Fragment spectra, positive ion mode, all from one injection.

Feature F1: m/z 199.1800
[55.0551,2.89]
[57.0708,4.08] (C4H9+)
[61.0405,6.67]
[69.0708,8.56] (C5H9+)
[71.0498,3.32]
[72.0452,9.13] (C3H6NO+)
[73.0402,68.26] (C2H5N2O+)
[74.0971,91.65] (C4H12N+)
[81.0706,4.29] (C6H9+)
[83.0863,17.22] (C6H11+)
[85.0652,3.45]
[93.0707,3.36]
[95.0862,4.48] (C7H11+)
[97.0653,3.60]
[99.0442,2.31]
[100.0759,30.13] (C5H10NO+)
[101.0611,2.26]
[106.9640,4.44]
[107.0858,4.21] (C8H11+)
[109.1013,3.81] (C8H13+)
[111.1175,6.03] (C8H15+)
[117.1025,3.66]
[121.1010,8.55] (C9H13+)
[123.0802,7.29]
[125.0965,2.81]
[135.1174,3.64]
[139.0754,5.31]
[152.9699,3.72]
[153.0902,4.71]
[156.1740,3.01]
[163.1107,3.04]
[167.0698,3.01]
[169.1223,4.48]
[181.0865,4.01]
[182.1544,3.46]
[199.1807,100.00] (precursor)
C11H23N2O+; most likely C11H22N2O as [M+H]+. No structure assigned. RT 554 s. Collision energy 30.
Ranked candidates for C11H22N2O [M+H]+: 3-cyclohexyl-1,1-diethylurea, CCN(CC)C(=O)NC1CCCCC1 (0.10) | other (0.90)

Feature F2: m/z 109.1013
[55.0552,7.11] (C4H7+)
[65.0394,2.32]
[67.0552,98.83] (C5H7+)
[68.0583,3.39]
[69.0706,4.12] (C5H9+)
[79.0549,4.41] (C6H7+)
[81.0707,30.08] (C6H9+)
[82.0740,1.73]
[83.0782,1.03]
[107.0858,4.13]
[109.1013,100.00] (precursor)
Ion formula C8H13+; adduct and structure open. RT 557 s. Collision energy 30.

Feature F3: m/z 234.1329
[57.0708,15.28] (C4H9+)
[58.0663,12.70] (C3H8N+)
[69.0712,10.49]
[69.8990,47.73]
[81.0713,8.80]
[86.0969,68.36] (C5H12N+)
[88.0221,9.75]
[88.9783,9.24]
[89.8653,8.79]
[99.0807,23.97] (C6H11O+)
[101.0602,24.57] (C5H9O2+)
[104.0715,100.00] (C4H10NO2+)
[111.0809,11.11] (C7H11O+)
[123.0802,10.47] (C8H11O+)
[142.0868,9.82] (C7H12NO2+)
[153.0902,19.03]
[157.0869,9.00] (C8H13O3+)
[171.1025,25.78] (C9H15O3+)
[179.1060,24.87]
[181.1212,9.95]
[199.0981,24.69] (C10H15O4+)
[215.1412,10.39]
[217.1060,17.35]
[220.0420,9.42]
Ion formula C10H20NO5+; adduct and structure open. RT 559 s. Collision energy 30.

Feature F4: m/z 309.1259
[58.0659,1.02]
[59.0614,4.01] (C2H7N2+)
[74.0063,1.14]
[87.0265,1.54]
[91.0548,3.10]
[100.0398,6.82] (C4H6NO2+)
[104.0535,2.93]
[128.0527,35.67] (C6H10NS+)
[129.0564,1.09]
[136.0758,13.26] (C8H10NO+)
[145.0793,1.29]
[146.0638,6.59] (C6H12NOS+)
[164.0530,2.11]
[174.0590,100.00] (C7H12NO2S+)
[175.0611,3.57]
[177.1019,16.65] (C10H13N2O+)
[178.0873,1.23]
[191.0851,1.72]
[192.0487,1.06]
[263.1213,19.85] (C14H19N2OS+)
[264.1255,1.71]
[292.1011,1.46]
[309.1275,31.05] (precursor)
Ion formula C15H21N2O3S+; adduct and structure open. Likely class: Carboxylic acids and derivatives. RT 560 s. Collision energy 30.

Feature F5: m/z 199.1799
[55.0551,3.06]
[57.0708,3.80] (C4H9+)
[58.0659,3.02]
[61.0405,5.60]
[69.0706,8.65] (C5H9+)
[71.0498,3.83] (C4H7O+)
[72.0452,9.87] (C3H6NO+)
[73.0402,65.58] (C2H5N2O+)
[74.0971,93.80] (C4H12N+)
[75.1004,1.97]
[81.0706,6.23] (C6H9+)
[83.0862,13.05] (C6H11+)
[85.0660,2.11]
[93.0707,4.89] (C7H9+)
[95.0862,5.47] (C7H11+)
[97.0653,3.43]
[100.0760,30.76] (C5H10NO+)
[101.0592,1.94]
[106.9640,5.19]
[107.0858,2.97]
[109.1024,2.90]
[111.1175,6.81] (C8H15+)
[117.1025,3.04]
[121.1009,7.49] (C9H13+)
[123.0802,5.83]
[125.0965,2.50]
[129.1023,3.49]
[134.9582,2.58]
[135.1174,3.31]
[139.0754,3.93]
[152.9699,3.75]
[153.0920,4.11]
[163.1483,2.90]
[181.0865,4.29]
[182.1544,5.31] (C11H20NO+)
[199.1807,100.00] (precursor)
C11H23N2O+; most likely C11H22N2O as [M+H]+. No structure assigned. RT 564 s. Collision energy 30.
Ranked candidates for C11H22N2O [M+H]+: 3-cyclohexyl-1,1-diethylurea, CCN(CC)C(=O)NC1CCCCC1 (0.10) | other (0.90)

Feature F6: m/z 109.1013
[53.0394,1.49]
[55.0552,6.45] (C4H7+)
[65.0394,3.01]
[67.0552,100.00] (C5H7+)
[68.0583,2.97]
[69.0706,3.56]
[79.0551,4.33] (C6H7+)
[81.0707,29.42] (C6H9+)
[107.0858,4.29]
[109.1013,96.58] (precursor)
Ion formula C8H13+; adduct and structure open. RT 567 s. Collision energy 30.

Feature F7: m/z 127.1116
[50.0250,6.98]
[54.0475,6.40]
[57.0708,25.66] (C4H9+)
[63.0785,6.43]
[67.0552,51.46] (C5H7+)
[69.0706,25.27] (C5H9+)
[71.0498,9.83] (C4H7O+)
[81.0706,20.02] (C6H9+)
[82.0656,14.95]
[83.0861,13.18] (C6H11+)
[85.0518,13.16]
[100.0769,10.04]
[109.1015,100.00] (C8H13+)
[110.0598,7.67]
[113.0191,11.40]
[113.9640,7.77]
C8H15O+; most likely C8H14O as [M+H]+. No structure assigned. Likely class: Organooxygen compounds. RT 569 s. Collision energy 30.
Ranked candidates for C8H14O [M+H]+: sulcatone, CC(=O)CCC=C(C)C (0.44) | 5-Octen-2-one, CCC=CCCC(C)=O (0.05) | 3,5-dimethylcyclohexanone, CC1CC(=O)CC(C)C1 (0.04) | 5-Methyl-5-hepten-2-one, CC=C(C)CCC(C)=O (0.03) | other (0.44)

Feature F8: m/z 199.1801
[57.0708,1.66]
[61.0405,6.68]
[69.0706,2.45]
[69.9412,2.37]
[72.0817,1.08]
[73.0407,100.00] (C2H5N2O+)
[74.0970,8.75] (C4H12N+)
[83.0860,7.68] (C6H11+)
[97.1014,4.01] (C7H13+)
[100.0760,2.68]
[115.0869,1.06]
[156.1739,3.00]
[182.1544,1.11]
[199.1806,62.21] (precursor)
C11H23N2O+; most likely C11H22N2O as [M+H]+. No structure assigned. RT 575 s. Collision energy 30.

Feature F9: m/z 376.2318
[56.8995,6.20]
[57.0341,6.60] (C3H5O+)
[88.0762,17.22]
[89.0604,8.30] (C4H9O2+)
[95.0862,10.10] (C7H11+)
[97.0653,49.88] (C6H9O+)
[99.0443,100.00] (C5H7O2+)
[101.0602,15.88] (C5H9O2+)
[109.0646,9.58] (C7H9O+)
[111.0454,8.43] (C6H7O2+)
[113.0601,6.98] (C6H9O2+)
[115.0752,30.93] (C6H11O2+)
[123.0802,21.59] (C8H11O+)
[125.0607,12.32] (C7H9O2+)
[139.0754,9.90] (C8H11O2+)
[141.0913,8.43] (C8H13O2+)
[153.0902,7.72]
[157.0867,33.30] (C8H13O3+)
[167.0719,11.16]
[169.0848,16.15]
[172.8911,7.04]
[241.8088,6.67]
[253.1332,20.48]
[254.1331,26.61]
[263.1621,8.19]
Ion formula C18H34NO7+; adduct and structure open. RT 576 s. Collision energy 30.

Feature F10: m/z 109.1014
[55.0551,6.93] (C4H7+)
[65.0394,1.19]
[67.0552,100.00] (C5H7+)
[68.0583,3.56]
[69.0706,3.88]
[71.0248,1.03]
[79.0549,4.24] (C6H7+)
[81.0707,32.93] (C6H9+)
[107.0858,4.81]
[109.1013,98.14] (precursor)
Ion formula C8H13+; adduct and structure open. RT 578 s. Collision energy 30.

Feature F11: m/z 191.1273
[55.0330,1.46]
[57.0709,10.08] (C4H9+)
[58.0659,1.69]
[59.0502,15.08] (C3H7O+)
[72.0451,2.08]
[73.0656,93.02] (C4H9O+)
[74.0692,2.59]
[90.9480,2.44]
[93.0375,5.80]
[95.0167,3.07]
[100.1130,3.82]
[101.0602,100.00] (C5H9O2+)
[102.0639,2.48]
[102.9488,2.59]
[105.9348,3.00]
[113.9642,10.20]
[117.0724,1.72]
[127.0771,1.64]
[127.9566,2.74]
[128.9508,22.52]
[131.9751,3.44]
[135.0832,4.25]
[145.9670,10.03]
[146.0957,1.59]
[146.9620,4.99]
[148.1129,7.68]
[149.9609,1.54]
[161.8946,1.56]
[163.1127,1.53]
[163.9776,6.21]
C9H19O4+; most likely C9H18O4 as [M+H]+. No structure assigned. RT 579 s. Collision energy 30.

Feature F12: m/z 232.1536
[57.0708,34.66] (C4H9+)
[86.0485,13.24]
[95.0862,17.74] (C7H11+)
[97.0653,25.68] (C6H9O+)
[107.0869,14.35] (C8H11+)
[109.1013,41.18] (C8H13+)
[111.0809,24.76] (C7H11O+)
[113.0601,21.88] (C6H9O2+)
[129.0550,16.49] (C6H9O3+)
[137.0963,44.02] (C9H13O+)
[141.0007,17.55]
[155.1058,58.73]
[165.0909,100.00] (C10H13O2+)
[169.1216,76.60]
[174.1289,93.99]
[177.1310,43.74]
[183.1001,15.85]
[189.1390,17.09]
[197.1173,37.73] (C11H17O3+)
[201.1116,28.07]
[214.1806,18.72]
[215.1292,35.36] (C11H19O4+)
C11H22NO4+; most likely C11H18O4 as [M+NH4]+. No structure assigned. RT 583 s. Collision energy 30.

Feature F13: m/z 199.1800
[55.0551,1.93]
[57.0708,2.75]
[61.0406,10.70]
[69.0709,7.17] (C5H9+)
[69.9428,6.87]
[71.0862,2.11]
[72.0451,5.50] (C3H6NO+)
[73.0402,96.58] (C2H5N2O+)
[74.0971,65.87] (C4H12N+)
[79.0549,1.25]
[81.0706,3.62]
[83.0862,14.64] (C6H11+)
[85.0652,2.25]
[86.0969,1.57]
[93.0707,3.32]
[95.0853,2.29]
[97.1016,3.88] (C7H13+)
[100.0760,21.29] (C5H10NO+)
[106.9640,2.84]
[107.0858,3.02]
[109.1013,1.59]
[111.1175,5.18] (C8H15+)
[117.1025,2.31]
[121.1009,4.81] (C9H13+)
[123.0802,3.03]
[125.0965,3.25]
[134.9582,1.53]
[135.1174,2.19]
[139.0754,2.71]
[152.9699,1.97]
[153.0902,2.89]
[156.1740,1.46]
[163.1483,1.73]
[181.1235,4.32]
[182.1544,3.15]
[199.1807,100.00] (precursor)
C11H23N2O+; most likely C11H22N2O as [M+H]+. No structure assigned. RT 586 s. Collision energy 30.
Ranked candidates for C11H22N2O [M+H]+: 3-cyclohexyl-1,1-diethylurea, CCN(CC)C(=O)NC1CCCCC1 (0.10) | other (0.90)

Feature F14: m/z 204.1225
[57.0344,34.52] (C3H5O+)
[67.0551,9.02] (C5H7+)
[72.9284,5.61]
[77.0063,5.73]
[83.0861,6.90] (C6H11+)
[85.0652,100.00] (C5H9O+)
[93.0375,5.12]
[95.0167,12.84]
[105.9348,10.97]
[109.0656,6.37] (C7H9O+)
[113.0599,24.38] (C6H9O2+)
[113.9640,11.32]
[123.0815,6.95] (C8H11O+)
[126.0548,14.92]
[128.9507,98.24]
[130.9671,5.93]
[131.0709,12.92] (C6H11O3+)
[138.0556,23.57]
[141.0913,26.61] (C8H13O2+)
[144.0654,9.99]
[146.9617,31.64]
[147.0804,7.11]
[148.9765,7.11]
[149.9607,24.62]
[161.0965,7.13]
[167.9726,7.32]
[169.0863,46.00] (C9H13O3+)
Ion formula C9H18NO4+; adduct and structure open. RT 586 s. Collision energy 30.

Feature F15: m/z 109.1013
[55.0551,8.19] (C4H7+)
[58.0848,1.04]
[65.0394,1.57]
[67.0552,98.05] (C5H7+)
[68.0583,3.05]
[69.0706,3.89]
[79.0549,4.01] (C6H7+)
[81.0707,29.66] (C6H9+)
[95.0501,0.99]
[107.0858,3.20]
[109.1013,100.00] (precursor)
Ion formula C8H13+; adduct and structure open. RT 589 s. Collision energy 30.

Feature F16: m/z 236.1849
[57.0708,23.97] (C4H9+)
[58.0659,10.22] (C3H8N+)
[65.9808,11.00]
[69.9856,7.32]
[86.0969,100.00] (C5H12N+)
[123.0802,9.68] (C8H11O+)
[133.1010,7.96] (C10H13+)
[140.1424,8.45]
[155.1077,12.98] (C9H15O2+)
[157.8421,8.26]
[159.0661,13.64]
[161.0985,8.95]
[177.0907,10.33]
[179.1061,39.06]
[190.1223,15.34]
[218.2146,9.72]
Ion formula C11H26NO4+; adduct and structure open. RT 590 s. Collision energy 30.

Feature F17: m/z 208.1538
[55.9353,8.33]
[59.0502,6.76] (C3H7O+)
[73.0656,100.00] (C4H9O+)
[84.9604,7.19]
[101.0600,93.55] (C5H9O2+)
[104.9633,8.52]
[114.9570,9.66]
[115.9642,7.40]
[117.9812,14.64]
[121.1022,10.84]
[123.0802,8.49] (C8H11O+)
[143.9605,7.03]
[149.0593,30.62]
[161.9689,14.93]
[191.1057,7.81]
C9H22NO4+; most likely C9H18O4 as [M+NH4]+. No structure assigned. RT 591 s. Collision energy 30.
Ranked candidates for C9H18O4 [M+NH4]+: 1-(1-methoxypropan-2-yloxy)propan-2-yl acetate, COCC(C)OCC(C)OC(C)=O (0.24) | 2-(1-methoxypropan-2-yloxy)propyl acetate, COCC(C)OC(C)COC(C)=O (0.05) | 2-(2-methoxypropoxy)propyl acetate, COC(C)COC(C)COC(C)=O (0.05) | other (0.66)

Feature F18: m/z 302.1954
[58.0663,38.99] (C3H8N+)
[75.0517,27.66]
[88.0762,100.00] (C4H10NO+)
[97.0653,63.96] (C6H9O+)
[109.0656,35.77] (C7H9O+)
[115.0752,40.21] (C6H11O2+)
[139.0754,25.83] (C8H11O2+)
[140.1440,46.75] (C9H18N+)
[167.0698,39.45]
[206.0312,25.42]
[209.1172,30.32] (C12H17O3+)
[221.1545,36.55] (C14H21O2+)
[225.1090,30.30]
[231.1377,44.97] (C15H19O2+)
[239.1280,31.64] (C13H19O4+)
[241.1468,27.47]
[243.1122,27.34]
[266.2048,28.17]
Ion formula C15H28NO5+; adduct and structure open. RT 591 s. Collision energy 30.

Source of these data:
Sample origin: Homo sapiens
Mass spectrometer: Agilent 6545 QTOF
Genotype: control (empty vector)
Material: breast cancer cells
Extract: 80% methanol
Strain: MDA-MB-231
This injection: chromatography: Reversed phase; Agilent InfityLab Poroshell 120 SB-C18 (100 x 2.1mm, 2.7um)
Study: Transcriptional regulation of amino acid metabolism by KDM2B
